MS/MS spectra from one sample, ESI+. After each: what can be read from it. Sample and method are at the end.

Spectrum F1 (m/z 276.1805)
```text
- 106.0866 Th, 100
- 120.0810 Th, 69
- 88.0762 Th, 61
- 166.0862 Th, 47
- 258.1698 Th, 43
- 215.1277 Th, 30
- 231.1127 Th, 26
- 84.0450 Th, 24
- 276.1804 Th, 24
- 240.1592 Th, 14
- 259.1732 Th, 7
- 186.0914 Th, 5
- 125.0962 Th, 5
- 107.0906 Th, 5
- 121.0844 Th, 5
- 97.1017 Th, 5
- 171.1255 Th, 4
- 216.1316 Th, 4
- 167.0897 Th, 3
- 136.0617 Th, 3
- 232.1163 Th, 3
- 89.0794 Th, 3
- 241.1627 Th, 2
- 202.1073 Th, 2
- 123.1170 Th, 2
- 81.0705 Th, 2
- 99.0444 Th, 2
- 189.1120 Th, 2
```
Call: Ion C13H26NO5+, likely [M+H]+ of C13H25NO5; structure open. Elutes at 2.3 min.
Ranked candidates for C13H25NO5 [M+H]+: 6% O=C(O)CCCCCCCC(=O)N(CCO)CCO (in silico) | 5% O=C(O)CCCCCCCC(=O)OCCNCCO (in silico) | 89% something else
Peak assignments: 84.0450 C4H6NO+ | 88.0762 C4H10NO+ | 97.1017 C7H13+ | 106.0866 C4H12NO2+ | 120.0810 C8H10N+ | 215.1277 C11H19O4+ loss of C2H7NO | 240.1592 C13H22NO3+ loss of 2 H2O | 258.1698 C13H24NO4+ loss of H2O | 276.1804 C13H26NO5+ (precursor)

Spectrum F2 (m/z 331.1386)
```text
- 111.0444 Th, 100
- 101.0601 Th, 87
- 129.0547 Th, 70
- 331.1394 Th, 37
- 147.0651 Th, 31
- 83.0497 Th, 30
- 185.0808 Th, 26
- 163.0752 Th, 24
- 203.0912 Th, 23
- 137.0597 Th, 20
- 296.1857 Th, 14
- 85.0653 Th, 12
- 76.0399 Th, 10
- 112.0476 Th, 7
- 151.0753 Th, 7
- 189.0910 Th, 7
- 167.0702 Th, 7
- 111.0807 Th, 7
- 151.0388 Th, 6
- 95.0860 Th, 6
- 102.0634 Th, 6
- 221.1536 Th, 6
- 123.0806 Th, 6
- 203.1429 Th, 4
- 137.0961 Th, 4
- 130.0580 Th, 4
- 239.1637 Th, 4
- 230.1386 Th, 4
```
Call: Tentative composition C15H23O8+. Elutes at 2.6 min.
Peak assignments: 83.0497 C5H7O+ | 85.0653 C5H9O+ | 95.0860 C7H11+ | 101.0601 C5H9O2+ | 111.0444 C6H7O2+ | 111.0807 C7H11O+ | 129.0547 C6H9O3+ | 137.0597 C8H9O2+ | 137.0961 C9H13O+ | 147.0651 C6H11O4+ | 151.0388 C8H7O3+ | 151.0753 C9H11O2+ | 163.0752 C10H11O2+ | 167.0702 C9H11O3+ | 185.0808 C9H13O4+ | 189.0910 C12H13O2+ | 203.0912 C9H15O5+ | 331.1394 C15H23O8+ (precursor)

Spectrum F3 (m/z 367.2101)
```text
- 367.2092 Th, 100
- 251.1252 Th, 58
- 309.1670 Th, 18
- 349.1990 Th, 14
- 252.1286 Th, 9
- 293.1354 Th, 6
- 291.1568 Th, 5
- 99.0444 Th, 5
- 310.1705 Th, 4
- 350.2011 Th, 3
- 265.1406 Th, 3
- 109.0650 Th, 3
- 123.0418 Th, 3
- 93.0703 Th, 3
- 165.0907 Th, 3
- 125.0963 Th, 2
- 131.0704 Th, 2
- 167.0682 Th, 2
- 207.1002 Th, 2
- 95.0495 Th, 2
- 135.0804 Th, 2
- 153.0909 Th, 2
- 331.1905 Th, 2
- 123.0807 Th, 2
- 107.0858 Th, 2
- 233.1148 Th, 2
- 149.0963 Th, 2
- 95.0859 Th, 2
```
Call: The ion is C18H32NaO6+. This ion alone may not settle the call. Elutes at 3.0 min.
Peak assignments: 93.0703 C7H9+ | 99.0444 C5H7O2+ | 109.0650 C7H9O+ | 123.0418 C5H8NaO2+ | 131.0704 C6H11O3+ | 165.0907 C10H13O2+ | 167.0682 C7H12NaO3+ | 207.1002 C10H16NaO3+ | 251.1252 C12H20NaO4+ | 265.1406 C13H22NaO4+ | 291.1568 C15H24NaO4+ loss of C3H8O2 | 293.1354 C14H22NaO5+ loss of C4H10O | 309.1670 C15H26NaO5+ loss of C3H6O | 349.1990 C18H30NaO5+ loss of H2O | 367.2092 C18H32NaO6+ (precursor)

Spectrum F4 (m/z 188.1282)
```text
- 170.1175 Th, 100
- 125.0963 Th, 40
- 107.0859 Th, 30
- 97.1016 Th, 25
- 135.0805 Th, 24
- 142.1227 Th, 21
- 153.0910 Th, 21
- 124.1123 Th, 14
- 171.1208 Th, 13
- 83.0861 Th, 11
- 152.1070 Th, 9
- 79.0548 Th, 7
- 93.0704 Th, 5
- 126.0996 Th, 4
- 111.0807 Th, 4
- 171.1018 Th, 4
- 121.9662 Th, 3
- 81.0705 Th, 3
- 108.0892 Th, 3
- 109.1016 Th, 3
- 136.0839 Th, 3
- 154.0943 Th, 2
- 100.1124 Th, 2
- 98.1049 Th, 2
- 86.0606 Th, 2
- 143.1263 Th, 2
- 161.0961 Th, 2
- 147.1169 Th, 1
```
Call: The ion is C9H18NO3+. Likely class: Fatty Acyls. Elutes at 2.2 min.
Peak assignments: 79.0548 C6H7+ | 83.0861 C6H11+ | 93.0704 C7H9+ loss of C2H9NO3 | 97.1016 C7H13+ loss of C2H5NO3 | 107.0859 C8H11+ loss of CH7NO3 | 124.1123 C8H14N+ loss of CH2O2 + H2O | 135.0805 C9H11O+ loss of 2 H2O + NH3 | 142.1227 C8H16NO+ loss of CH2O2 | 152.1070 C9H14NO+ loss of 2 H2O | 153.0910 C9H13O2+ loss of H2O + NH3 | 170.1175 C9H16NO2+ loss of H2O

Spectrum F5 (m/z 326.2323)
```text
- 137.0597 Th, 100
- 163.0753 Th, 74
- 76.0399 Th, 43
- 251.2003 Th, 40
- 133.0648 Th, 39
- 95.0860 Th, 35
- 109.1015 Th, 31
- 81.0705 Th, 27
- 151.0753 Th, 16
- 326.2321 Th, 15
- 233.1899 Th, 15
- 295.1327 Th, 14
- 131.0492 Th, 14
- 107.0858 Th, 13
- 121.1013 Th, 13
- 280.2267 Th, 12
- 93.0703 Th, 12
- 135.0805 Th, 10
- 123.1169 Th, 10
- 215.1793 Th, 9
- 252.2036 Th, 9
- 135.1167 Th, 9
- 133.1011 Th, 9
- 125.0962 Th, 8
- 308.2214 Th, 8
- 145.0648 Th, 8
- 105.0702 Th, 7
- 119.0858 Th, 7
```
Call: The ion is C18H32NO4+. Elutes at 2.9 min.
Peak assignments: 81.0705 C6H9+ | 93.0703 C7H9+ | 95.0860 C7H11+ | 105.0702 C8H9+ | 107.0858 C8H11+ | 109.1015 C8H13+ | 119.0858 C9H11+ | 121.1013 C9H13+ | 123.1169 C9H15+ | 131.0492 C9H7O+ | 133.0648 C9H9O+ | 133.1011 C10H13+ | 135.0805 C9H11O+ | 135.1167 C10H15+ | 137.0597 C8H9O2+ | 145.0648 C10H9O+ | 151.0753 C9H11O2+ | 163.0753 C10H11O2+ | 215.1793 C16H23+ | 233.1899 C16H25O+ loss of C2H7NO3 | 251.2003 C16H27O2+ loss of C2H5NO2 | 280.2267 C17H30NO2+ loss of CH2O2 | 308.2214 C18H30NO3+ loss of H2O | 326.2321 C18H32NO4+ (precursor)

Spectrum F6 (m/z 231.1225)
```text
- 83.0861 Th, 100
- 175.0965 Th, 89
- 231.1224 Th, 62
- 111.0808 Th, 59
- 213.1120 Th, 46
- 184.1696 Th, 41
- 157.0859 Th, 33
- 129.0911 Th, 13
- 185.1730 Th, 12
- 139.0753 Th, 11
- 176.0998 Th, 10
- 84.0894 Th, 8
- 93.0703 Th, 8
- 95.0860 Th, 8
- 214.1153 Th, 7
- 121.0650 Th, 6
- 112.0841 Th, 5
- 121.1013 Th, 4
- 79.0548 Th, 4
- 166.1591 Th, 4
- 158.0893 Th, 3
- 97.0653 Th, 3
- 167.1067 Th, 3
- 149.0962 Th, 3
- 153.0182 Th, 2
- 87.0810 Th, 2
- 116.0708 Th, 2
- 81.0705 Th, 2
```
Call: Ion C11H19O5+, likely [M+H]+ of C11H18O5; structure open. Elutes at 2.3 min.
Ranked candidates for C11H18O5 [M+H]+: 23% 8-(oxiran-2-ylmethoxy)-8-oxooctanoic acid, O=C(O)CCCCCCC(=O)OCC1CO1 | 77% something else
Peak assignments: 83.0861 C6H11+ | 93.0703 C7H9+ | 95.0860 C7H11+ | 111.0808 C7H11O+ | 121.0650 C8H9O+ | 121.1013 C9H13+ | 129.0911 C7H13O2+ | 139.0753 C8H11O2+ loss of C3H8O3 | 157.0859 C8H13O3+ loss of C3H6O2 | 175.0965 C8H15O4+ loss of C3H4O | 213.1120 C11H17O4+ loss of H2O | 231.1224 C11H19O5+ (precursor)

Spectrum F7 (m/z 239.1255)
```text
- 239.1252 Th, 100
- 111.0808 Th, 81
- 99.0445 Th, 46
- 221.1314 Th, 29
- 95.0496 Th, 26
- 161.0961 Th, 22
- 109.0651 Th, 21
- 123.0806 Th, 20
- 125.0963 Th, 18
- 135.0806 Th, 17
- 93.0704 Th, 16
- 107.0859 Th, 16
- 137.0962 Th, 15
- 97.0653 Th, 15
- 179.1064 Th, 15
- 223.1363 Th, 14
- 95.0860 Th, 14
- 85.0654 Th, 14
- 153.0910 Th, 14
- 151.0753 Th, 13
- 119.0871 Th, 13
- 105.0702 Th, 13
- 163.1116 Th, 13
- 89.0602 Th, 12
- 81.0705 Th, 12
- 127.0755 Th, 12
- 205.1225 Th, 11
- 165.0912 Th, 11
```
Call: The ion is C11H20NaO4+. This ion alone may not settle the call. Elutes at 2.2 min.
Peak assignments: 81.0705 C6H9+ | 85.0654 C5H9O+ | 89.0602 C4H9O2+ | 93.0704 C7H9+ | 95.0496 C6H7O+ | 95.0860 C7H11+ | 97.0653 C6H9O+ | 99.0445 C5H7O2+ | 105.0702 C8H9+ | 107.0859 C8H11+ | 109.0651 C7H9O+ | 111.0808 C7H11O+ | 127.0755 C7H11O2+ | 135.0806 C9H11O+ | 137.0962 C9H13O+ | 151.0753 C9H11O2+ loss of C2H9NaO2 | 153.0910 C9H13O2+ loss of C2H7NaO2 | 161.0961 C11H13O+ loss of H7NaO3 | 163.1116 C11H15O+ loss of H5NaO3 | 165.0912 C10H13O2+ loss of CH7NaO2 | 179.1064 C11H15O2+ loss of H5NaO2 | 239.1252 C11H20NaO4+ (precursor)

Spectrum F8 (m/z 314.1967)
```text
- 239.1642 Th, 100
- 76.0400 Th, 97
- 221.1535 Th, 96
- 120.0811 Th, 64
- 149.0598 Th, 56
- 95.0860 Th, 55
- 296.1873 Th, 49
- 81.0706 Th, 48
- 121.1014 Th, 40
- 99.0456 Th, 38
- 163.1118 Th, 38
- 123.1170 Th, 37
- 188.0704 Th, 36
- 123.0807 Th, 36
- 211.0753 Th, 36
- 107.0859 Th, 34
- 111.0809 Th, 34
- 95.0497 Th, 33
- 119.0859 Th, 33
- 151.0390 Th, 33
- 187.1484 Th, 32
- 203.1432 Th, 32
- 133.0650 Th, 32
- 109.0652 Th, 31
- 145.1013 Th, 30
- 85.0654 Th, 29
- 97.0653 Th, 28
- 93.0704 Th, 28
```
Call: Ion C16H28NO5+, likely [M+H]+ of C16H27NO5; structure open. Elutes at 2.5 min.
Peak assignments: 76.0400 C2H6NO2+ | 81.0706 C6H9+ | 85.0654 C5H9O+ | 93.0704 C7H9+ | 95.0497 C6H7O+ | 95.0860 C7H11+ | 97.0653 C6H9O+ | 107.0859 C8H11+ | 109.0652 C7H9O+ | 111.0809 C7H11O+ | 119.0859 C9H11+ | 120.0811 C8H10N+ | 121.1014 C9H13+ | 123.1170 C9H15+ | 133.0650 C9H9O+ | 145.1013 C11H13+ | 149.0598 C9H9O2+ | 151.0390 C8H7O3+ | 163.1118 C11H15O+ | 187.1484 C14H19+ | 203.1432 C14H19O+ | 221.1535 C14H21O2+ loss of C2H7NO3 | 239.1642 C14H23O3+ loss of C2H5NO2 | 296.1873 C16H26NO4+ loss of H2O

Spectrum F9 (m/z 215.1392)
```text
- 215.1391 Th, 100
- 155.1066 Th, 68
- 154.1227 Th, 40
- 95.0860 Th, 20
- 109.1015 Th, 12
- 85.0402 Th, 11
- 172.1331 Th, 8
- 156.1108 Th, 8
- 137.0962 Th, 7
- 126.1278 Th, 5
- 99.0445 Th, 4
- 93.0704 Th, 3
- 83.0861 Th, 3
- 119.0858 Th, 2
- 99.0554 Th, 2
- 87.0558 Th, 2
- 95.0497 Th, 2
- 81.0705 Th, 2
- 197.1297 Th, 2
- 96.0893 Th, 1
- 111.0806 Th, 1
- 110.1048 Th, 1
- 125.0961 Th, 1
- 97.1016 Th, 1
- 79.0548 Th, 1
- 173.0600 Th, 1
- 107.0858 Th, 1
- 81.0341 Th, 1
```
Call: Tentative composition C10H19N2O3+. Elutes at 2.2 min.
Peak assignments: 83.0861 C6H11+ | 85.0402 C3H5N2O+ | 93.0704 C7H9+ | 95.0860 C7H11+ | 99.0445 C5H7O2+ | 109.1015 C8H13+ | 126.1278 C8H16N+ loss of C2H3NO3 | 137.0962 C9H13O+ loss of CH6N2O2 | 154.1227 C9H16NO+ loss of CH3NO2 | 155.1066 C9H15O2+ loss of CH4N2O | 172.1331 C9H18NO2+ loss of HNCO | 215.1391 C10H19N2O3+ (precursor)

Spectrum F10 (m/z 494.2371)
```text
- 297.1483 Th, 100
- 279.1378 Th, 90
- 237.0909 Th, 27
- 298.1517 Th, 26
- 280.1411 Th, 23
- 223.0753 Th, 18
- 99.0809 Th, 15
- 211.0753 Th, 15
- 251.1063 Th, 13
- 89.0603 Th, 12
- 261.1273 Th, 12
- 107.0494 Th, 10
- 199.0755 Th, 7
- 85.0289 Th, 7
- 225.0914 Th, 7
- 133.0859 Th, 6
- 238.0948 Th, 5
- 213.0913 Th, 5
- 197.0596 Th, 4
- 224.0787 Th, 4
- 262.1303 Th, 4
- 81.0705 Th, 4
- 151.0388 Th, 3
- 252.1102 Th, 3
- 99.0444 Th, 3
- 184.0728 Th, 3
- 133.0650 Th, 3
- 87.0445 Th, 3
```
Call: Ion C25H36NO9+, likely [M+NH4]+ of C25H32O9; structure open. Elutes at 3.0 min.
Peak assignments: 85.0289 C4H5O2+ | 89.0603 C4H9O2+ | 99.0809 C6H11O+ | 107.0494 C7H7O+ | 133.0859 C6H13O3+ | 197.0596 C13H9O2+ | 199.0755 C13H11O2+ | 211.0753 C14H11O2+ | 213.0913 C14H13O2+ | 223.0753 C15H11O2+ | 225.0914 C15H13O2+ | 237.0909 C16H13O2+ | 251.1063 C17H15O2+ | 261.1273 C19H17O+ | 297.1483 C19H21O3+

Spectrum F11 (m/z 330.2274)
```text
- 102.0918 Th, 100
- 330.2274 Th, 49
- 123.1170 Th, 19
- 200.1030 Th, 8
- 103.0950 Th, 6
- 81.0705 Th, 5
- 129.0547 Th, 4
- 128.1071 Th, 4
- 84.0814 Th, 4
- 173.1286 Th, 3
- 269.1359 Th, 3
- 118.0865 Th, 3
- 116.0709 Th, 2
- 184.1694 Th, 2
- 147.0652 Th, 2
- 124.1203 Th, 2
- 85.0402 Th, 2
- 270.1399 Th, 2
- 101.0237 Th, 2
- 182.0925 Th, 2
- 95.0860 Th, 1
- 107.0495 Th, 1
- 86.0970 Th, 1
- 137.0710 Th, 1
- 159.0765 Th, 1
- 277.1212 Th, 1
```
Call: Ion C17H32NO5+, likely [M+H]+ of C17H31NO5; structure open. Likely class: Fatty Acyls. Elutes at 2.2 min.
Ranked candidates for C17H31NO5 [M+H]+: 20% CCOC(=O)CCC(=O)OC1CC(C)(C)N(CCO)C(C)(C)C1 (in silico) | 3% CCOC(=O)CCC(=O)OC(C)N1C(C)(C)CC(O)CC1(C)C | 77% something else
Peak assignments: 81.0705 C6H9+ | 102.0918 C5H12NO+ | 123.1170 C9H15+ | 129.0547 C6H9O3+ | 330.2274 C17H32NO5+ (precursor)

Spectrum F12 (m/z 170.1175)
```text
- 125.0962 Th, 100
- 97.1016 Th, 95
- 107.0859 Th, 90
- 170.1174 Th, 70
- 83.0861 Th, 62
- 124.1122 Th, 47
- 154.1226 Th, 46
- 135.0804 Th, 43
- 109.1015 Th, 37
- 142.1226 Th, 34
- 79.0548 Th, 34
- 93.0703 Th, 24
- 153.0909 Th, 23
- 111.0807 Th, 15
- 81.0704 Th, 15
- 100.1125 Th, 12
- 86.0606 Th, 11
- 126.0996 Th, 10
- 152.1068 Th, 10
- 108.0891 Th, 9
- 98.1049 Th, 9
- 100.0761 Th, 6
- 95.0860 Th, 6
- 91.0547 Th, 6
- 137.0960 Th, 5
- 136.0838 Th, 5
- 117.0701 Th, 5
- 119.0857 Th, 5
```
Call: The ion is C9H16NO2+. Elutes at 2.2 min.
Peak assignments: 79.0548 C6H7+ loss of C3H9NO2 | 81.0704 C6H9+ loss of C3H7NO2 | 83.0861 C6H11+ loss of C3H5NO2 | 86.0606 C4H8NO+ loss of C5H8O | 91.0547 C7H7+ loss of C2H9NO2 | 93.0703 C7H9+ loss of C2H7NO2 | 95.0860 C7H11+ loss of C2H5NO2 | 97.1016 C7H13+ loss of C2H3NO2 | 100.0761 C5H10NO+ loss of C4H6O | 100.1125 C6H14N+ loss of C3H2O2 | 107.0859 C8H11+ loss of CH5NO2 | 109.1015 C8H13+ loss of CH3NO2 | 111.0807 C7H11O+ loss of C2H5NO | 117.0701 C9H9+ loss of 2 H2O + NH3 | 124.1122 C8H14N+ loss of CH2O2 | 135.0804 C9H11O+ loss of H2O + NH3 | 142.1226 C8H16NO+ loss of CO | 152.1068 C9H14NO+ loss of H2O | 153.0909 C9H13O2+ loss of NH3 | 170.1174 C9H16NO2+ (precursor)

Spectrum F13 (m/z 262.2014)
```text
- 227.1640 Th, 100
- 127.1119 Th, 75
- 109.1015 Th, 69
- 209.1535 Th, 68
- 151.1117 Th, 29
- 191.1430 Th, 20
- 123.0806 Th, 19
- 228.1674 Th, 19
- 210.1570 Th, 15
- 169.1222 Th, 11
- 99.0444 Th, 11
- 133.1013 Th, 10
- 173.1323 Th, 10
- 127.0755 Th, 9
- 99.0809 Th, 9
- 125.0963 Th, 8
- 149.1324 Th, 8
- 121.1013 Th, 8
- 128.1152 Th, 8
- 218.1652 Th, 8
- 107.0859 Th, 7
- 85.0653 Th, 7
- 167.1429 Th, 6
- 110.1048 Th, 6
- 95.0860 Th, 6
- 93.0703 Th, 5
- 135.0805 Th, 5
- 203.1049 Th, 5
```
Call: Ion C13H28NO4+, likely [M+NH4]+ of C13H24O4; structure open. Elutes at 2.5 min.
Ranked candidates for C13H24O4 [M+NH4]+: 11% CC(=O)CCC(O)C1(C)CCC(C(C)(C)O)O1 | 89% something else
Peak assignments: 85.0653 C5H9O+ | 93.0703 C7H9+ | 95.0860 C7H11+ | 99.0444 C5H7O2+ | 99.0809 C6H11O+ | 107.0859 C8H11+ | 109.1015 C8H13+ | 121.1013 C9H13+ | 127.0755 C7H11O2+ | 127.1119 C8H15O+ | 133.1013 C10H13+ | 135.0805 C9H11O+ | 149.1324 C11H17+ | 151.1117 C10H15O+ | 167.1429 C11H19O+ loss of C2H9NO3 | 169.1222 C10H17O2+ loss of C3H11NO2 | 173.1323 C13H17+ loss of H11NO4 | 191.1430 C13H19O+ loss of H9NO3 | 209.1535 C13H21O2+ loss of 2 H2O + NH3 | 227.1640 C13H23O3+ loss of H2O + NH3

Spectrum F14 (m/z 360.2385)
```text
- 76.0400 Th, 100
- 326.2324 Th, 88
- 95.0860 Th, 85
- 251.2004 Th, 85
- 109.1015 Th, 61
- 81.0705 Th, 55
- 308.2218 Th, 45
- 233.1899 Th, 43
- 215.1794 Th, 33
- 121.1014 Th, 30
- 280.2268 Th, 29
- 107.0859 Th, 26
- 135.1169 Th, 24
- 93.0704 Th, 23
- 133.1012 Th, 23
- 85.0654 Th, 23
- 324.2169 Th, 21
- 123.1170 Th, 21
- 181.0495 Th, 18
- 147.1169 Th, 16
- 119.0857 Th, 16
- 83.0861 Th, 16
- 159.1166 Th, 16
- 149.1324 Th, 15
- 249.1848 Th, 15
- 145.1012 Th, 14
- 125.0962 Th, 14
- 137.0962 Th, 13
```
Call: Ion C18H34NO6+, likely [M+H]+ of C18H33NO6; structure open. Elutes at 2.8 min.
Peak assignments: 76.0400 C2H6NO2+ | 81.0705 C6H9+ | 83.0861 C6H11+ | 85.0654 C5H9O+ | 93.0704 C7H9+ | 95.0860 C7H11+ | 107.0859 C8H11+ | 109.1015 C8H13+ | 119.0857 C9H11+ | 121.1014 C9H13+ | 123.1170 C9H15+ | 133.1012 C10H13+ | 135.1169 C10H15+ | 137.0962 C9H13O+ | 145.1012 C11H13+ | 147.1169 C11H15+ | 149.1324 C11H17+ | 159.1166 C12H15+ | 181.0495 C9H9O4+ | 215.1794 C16H23+ | 233.1899 C16H25O+ | 249.1848 C16H25O2+ | 251.2004 C16H27O2+ | 280.2268 C17H30NO2+ loss of CH4O4 | 324.2169 C18H30NO4+ loss of 2 H2O

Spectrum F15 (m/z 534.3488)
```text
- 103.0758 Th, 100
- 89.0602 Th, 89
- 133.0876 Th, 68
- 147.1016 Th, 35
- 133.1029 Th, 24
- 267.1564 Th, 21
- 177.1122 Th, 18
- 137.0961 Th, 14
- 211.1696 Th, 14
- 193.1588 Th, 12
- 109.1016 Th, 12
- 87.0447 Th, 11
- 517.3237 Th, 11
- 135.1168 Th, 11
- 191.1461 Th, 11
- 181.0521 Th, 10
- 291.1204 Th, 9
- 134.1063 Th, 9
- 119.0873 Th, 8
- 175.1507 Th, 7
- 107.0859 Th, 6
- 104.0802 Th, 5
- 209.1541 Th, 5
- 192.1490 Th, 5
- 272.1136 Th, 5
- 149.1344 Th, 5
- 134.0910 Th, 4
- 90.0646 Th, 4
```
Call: Ion C23H52NO12+, likely [M+NH4]+ of C23H48O12; structure open. Elutes at 2.6 min.
Ranked candidates for C23H48O12 [M+NH4]+: 47% COCCOCCOCCOCCOCCOCCOCCOCCOCCOCCOCCO | 53% something else
Peak assignments: 87.0447 C4H7O2+ | 89.0602 C4H9O2+ | 103.0758 C5H11O2+ | 107.0859 C8H11+ | 109.1016 C8H13+ | 135.1168 C10H15+ | 137.0961 C9H13O+ | 147.1016 C7H15O3+ | 177.1122 C8H17O4+ | 181.0521 C12H7NO+• | 193.1588 C13H21O+ | 209.1541 C13H21O2+ | 211.1696 C13H23O2+ | 272.1136 C12H18NO6+ | 517.3237 C23H49O12+ loss of NH3

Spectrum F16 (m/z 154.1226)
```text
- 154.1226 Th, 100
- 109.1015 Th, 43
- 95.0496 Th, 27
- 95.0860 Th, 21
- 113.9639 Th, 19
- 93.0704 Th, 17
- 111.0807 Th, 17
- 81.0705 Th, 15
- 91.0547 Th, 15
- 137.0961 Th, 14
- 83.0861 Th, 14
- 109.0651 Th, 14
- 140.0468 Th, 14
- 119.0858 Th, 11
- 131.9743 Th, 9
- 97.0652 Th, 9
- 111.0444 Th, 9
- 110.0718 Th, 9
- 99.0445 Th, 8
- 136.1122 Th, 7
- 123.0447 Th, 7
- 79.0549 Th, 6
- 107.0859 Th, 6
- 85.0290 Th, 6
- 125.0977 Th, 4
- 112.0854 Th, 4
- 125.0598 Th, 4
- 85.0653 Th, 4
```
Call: The ion is C9H16NO+. Elutes at 2.3 min.
Peak assignments: 79.0549 C6H7+ loss of C3H9NO | 81.0705 C6H9+ loss of C3H7NO | 83.0861 C6H11+ loss of C3H5NO | 85.0653 C5H9O+ loss of C4H7N | 91.0547 C7H7+ loss of C2H9NO | 93.0704 C7H9+ loss of C2H7NO | 95.0496 C6H7O+ loss of C3H9N | 95.0860 C7H11+ loss of C2H5NO | 97.0652 C6H9O+ loss of C3H7N | 107.0859 C8H11+ loss of CH5NO | 109.0651 C7H9O+ loss of C2H7N | 109.1015 C8H13+ loss of CH3NO | 111.0807 C7H11O+ loss of C2H5N | 119.0858 C9H11+ loss of H2O + NH3 | 136.1122 C9H14N+ loss of H2O | 137.0961 C9H13O+ loss of NH3 | 154.1226 C9H16NO+ (precursor)

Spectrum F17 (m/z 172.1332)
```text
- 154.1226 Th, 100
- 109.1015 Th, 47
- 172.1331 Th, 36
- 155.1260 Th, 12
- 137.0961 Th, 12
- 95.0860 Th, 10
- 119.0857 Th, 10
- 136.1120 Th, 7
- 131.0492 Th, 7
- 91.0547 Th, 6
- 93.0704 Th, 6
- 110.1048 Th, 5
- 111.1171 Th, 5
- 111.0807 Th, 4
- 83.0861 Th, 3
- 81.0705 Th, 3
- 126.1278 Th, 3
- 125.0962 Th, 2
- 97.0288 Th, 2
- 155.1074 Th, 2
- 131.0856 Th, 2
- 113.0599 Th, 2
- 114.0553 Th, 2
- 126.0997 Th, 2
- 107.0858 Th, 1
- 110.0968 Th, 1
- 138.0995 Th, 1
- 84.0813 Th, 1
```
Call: The ion is C9H18NO2+. Elutes at 2.2 min.
Peak assignments: 91.0547 C7H7+ loss of C2H11NO2 | 93.0704 C7H9+ loss of C2H9NO2 | 95.0860 C7H11+ loss of C2H7NO2 | 109.1015 C8H13+ loss of CH5NO2 | 111.0807 C7H11O+ loss of C2H7NO | 111.1171 C8H15+ loss of CH3NO2 | 119.0857 C9H11+ loss of 2 H2O + NH3 | 136.1120 C9H14N+ loss of 2 H2O | 137.0961 C9H13O+ loss of H2O + NH3 | 154.1226 C9H16NO+ loss of H2O | 172.1331 C9H18NO2+ (precursor)

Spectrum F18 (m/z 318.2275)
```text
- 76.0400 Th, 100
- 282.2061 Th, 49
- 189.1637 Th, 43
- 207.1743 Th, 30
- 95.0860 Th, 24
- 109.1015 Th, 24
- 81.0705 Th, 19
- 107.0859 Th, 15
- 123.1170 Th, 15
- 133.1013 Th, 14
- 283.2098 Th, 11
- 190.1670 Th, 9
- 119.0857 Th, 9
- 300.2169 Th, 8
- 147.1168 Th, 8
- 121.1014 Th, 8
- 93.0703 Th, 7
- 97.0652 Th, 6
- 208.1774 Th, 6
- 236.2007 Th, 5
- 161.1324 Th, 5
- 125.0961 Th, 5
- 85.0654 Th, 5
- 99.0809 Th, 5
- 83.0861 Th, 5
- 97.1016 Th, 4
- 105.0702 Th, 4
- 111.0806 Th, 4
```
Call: Ion C16H32NO5+, likely [M+H]+ of C16H31NO5; structure open. Elutes at 3.0 min.
Peak assignments: 76.0400 C2H6NO2+ | 81.0705 C6H9+ | 83.0861 C6H11+ | 85.0654 C5H9O+ | 93.0703 C7H9+ | 95.0860 C7H11+ | 97.0652 C6H9O+ | 97.1016 C7H13+ | 99.0809 C6H11O+ | 105.0702 C8H9+ | 107.0859 C8H11+ | 109.1015 C8H13+ | 111.0806 C7H11O+ | 119.0857 C9H11+ | 121.1014 C9H13+ | 123.1170 C9H15+ | 133.1013 C10H13+ | 147.1168 C11H15+ | 161.1324 C12H17+ | 189.1637 C14H21+ | 207.1743 C14H23O+ | 236.2007 C15H26NO+ loss of CH6O4 | 282.2061 C16H28NO3+ loss of 2 H2O | 300.2169 C16H30NO4+ loss of H2O

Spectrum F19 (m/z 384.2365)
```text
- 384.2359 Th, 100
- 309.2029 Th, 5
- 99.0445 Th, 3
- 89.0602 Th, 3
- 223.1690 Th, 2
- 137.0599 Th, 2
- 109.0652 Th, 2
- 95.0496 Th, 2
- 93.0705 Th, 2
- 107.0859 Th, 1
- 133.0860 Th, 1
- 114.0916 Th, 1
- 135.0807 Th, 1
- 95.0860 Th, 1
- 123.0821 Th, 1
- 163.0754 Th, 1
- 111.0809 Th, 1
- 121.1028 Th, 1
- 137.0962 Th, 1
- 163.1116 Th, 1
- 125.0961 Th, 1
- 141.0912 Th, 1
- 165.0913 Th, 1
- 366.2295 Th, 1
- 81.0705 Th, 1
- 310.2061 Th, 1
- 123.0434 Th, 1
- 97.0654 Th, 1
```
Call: Ion C18H35NNaO6+, likely [M+Na]+ of C18H35NO6; structure open. This ion alone may not settle the call. Elutes at 2.9 min.
Peak assignments: 81.0705 C6H9+ | 89.0602 C4H9O2+ | 93.0705 C7H9+ | 95.0496 C6H7O+ | 95.0860 C7H11+ | 97.0654 C6H9O+ | 99.0445 C5H7O2+ | 107.0859 C8H11+ | 109.0652 C7H9O+ | 111.0809 C7H11O+ | 114.0916 C6H12NO+ | 123.0434 C7H7O2+ | 133.0860 C6H13O3+ | 135.0807 C9H11O+ | 137.0599 C8H9O2+ | 137.0962 C9H13O+ | 141.0912 C8H13O2+ | 163.0754 C10H11O2+ | 163.1116 C11H15O+ | 165.0913 C10H13O2+ | 223.1690 C14H23O2+ | 309.2029 C16H30NaO4+ loss of C2H5NO2 | 384.2359 C18H35NNaO6+ (precursor)

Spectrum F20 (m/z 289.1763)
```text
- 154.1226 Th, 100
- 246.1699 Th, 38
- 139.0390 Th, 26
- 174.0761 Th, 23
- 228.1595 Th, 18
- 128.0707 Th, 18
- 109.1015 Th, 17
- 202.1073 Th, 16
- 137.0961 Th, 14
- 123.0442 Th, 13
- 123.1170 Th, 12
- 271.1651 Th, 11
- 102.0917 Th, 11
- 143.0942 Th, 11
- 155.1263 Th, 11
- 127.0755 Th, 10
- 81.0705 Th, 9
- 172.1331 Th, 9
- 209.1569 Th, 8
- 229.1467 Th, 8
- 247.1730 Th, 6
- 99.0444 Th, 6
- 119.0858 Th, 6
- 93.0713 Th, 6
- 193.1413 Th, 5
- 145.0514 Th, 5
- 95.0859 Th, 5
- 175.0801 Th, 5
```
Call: Ion C13H25N2O5+, likely [M+H]+ of C13H24N2O5; structure open. Elutes at 2.2 min.
Peak assignments: 81.0705 C6H9+ | 95.0859 C7H11+ | 99.0444 C5H7O2+ | 102.0917 C5H12NO+ | 109.1015 C8H13+ | 119.0858 C9H11+ | 123.0442 C7H7O2+ | 123.1170 C9H15+ | 127.0755 C7H11O2+ | 128.0707 C6H10NO2+ | 137.0961 C9H13O+ | 139.0390 C7H7O3+ | 154.1226 C9H16NO+ | 172.1331 C9H18NO2+ | 174.0761 C7H12NO4+ | 202.1073 C9H16NO4+ loss of C4H9NO | 228.1595 C12H22NO3+ loss of CH3NO2 | 246.1699 C12H24NO4+ loss of HNCO | 271.1651 C13H23N2O4+ loss of H2O

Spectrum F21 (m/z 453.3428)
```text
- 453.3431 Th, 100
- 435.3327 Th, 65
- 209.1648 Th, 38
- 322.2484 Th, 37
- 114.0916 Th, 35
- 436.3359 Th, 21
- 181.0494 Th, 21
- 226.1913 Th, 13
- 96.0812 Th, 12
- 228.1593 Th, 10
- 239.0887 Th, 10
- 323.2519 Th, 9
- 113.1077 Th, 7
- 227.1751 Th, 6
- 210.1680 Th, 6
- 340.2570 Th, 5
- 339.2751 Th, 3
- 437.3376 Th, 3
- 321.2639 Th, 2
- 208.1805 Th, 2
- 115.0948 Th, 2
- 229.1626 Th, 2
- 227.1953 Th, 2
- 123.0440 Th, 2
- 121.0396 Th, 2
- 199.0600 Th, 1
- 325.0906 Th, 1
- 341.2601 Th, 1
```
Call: The ion is C24H45N4O4+. Elutes at 2.4 min.
Peak assignments: 96.0812 C6H10N+ | 113.1077 C6H13N2+ | 114.0916 C6H12NO+ | 181.0494 C9H9O4+ | 209.1648 C12H21N2O+ | 226.1913 C12H24N3O+ | 227.1751 C12H23N2O2+ | 228.1593 C12H22NO3+ | 322.2484 C18H32N3O2+ | 339.2751 C18H35N4O2+ | 435.3327 C24H43N4O3+ loss of H2O | 453.3431 C24H45N4O4+ (precursor)

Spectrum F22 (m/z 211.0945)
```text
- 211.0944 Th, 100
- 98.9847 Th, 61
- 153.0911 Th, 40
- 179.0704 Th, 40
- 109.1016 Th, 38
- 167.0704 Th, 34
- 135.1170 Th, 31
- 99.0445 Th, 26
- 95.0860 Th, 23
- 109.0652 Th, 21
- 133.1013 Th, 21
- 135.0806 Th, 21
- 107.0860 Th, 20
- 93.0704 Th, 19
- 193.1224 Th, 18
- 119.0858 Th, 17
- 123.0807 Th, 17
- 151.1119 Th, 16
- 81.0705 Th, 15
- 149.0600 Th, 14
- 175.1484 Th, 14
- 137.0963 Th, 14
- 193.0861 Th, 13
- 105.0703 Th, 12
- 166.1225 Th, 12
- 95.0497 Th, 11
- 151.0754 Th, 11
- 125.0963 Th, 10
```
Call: Ion C9H16NaO4+, likely [M+Na]+ of C9H16O4; structure open. Likely class: Fatty Acyls. This ion alone may not settle the call. Elutes at 2.8 min.
Peak assignments: 81.0705 C6H9+ | 93.0704 C7H9+ | 95.0497 C6H7O+ | 95.0860 C7H11+ | 99.0445 C5H7O2+ | 105.0703 C8H9+ | 107.0860 C8H11+ | 109.0652 C7H9O+ | 109.1016 C8H13+ | 119.0858 C9H11+ loss of H5NaO4 | 135.0806 C9H11O+ loss of H5NaO3 | 137.0963 C9H13O+ loss of H3NaO3 | 151.0754 C9H11O2+ loss of H5NaO2 | 153.0911 C9H13O2+ loss of H3NaO2 | 211.0944 C9H16NaO4+ (precursor)

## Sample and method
Source: Homo sapiens
Acquired on: Q Exactive
Preparation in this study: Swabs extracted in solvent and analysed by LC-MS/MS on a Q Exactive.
Material: skin swab
Area: right
Dataset: MS Group 3 through 3
Repository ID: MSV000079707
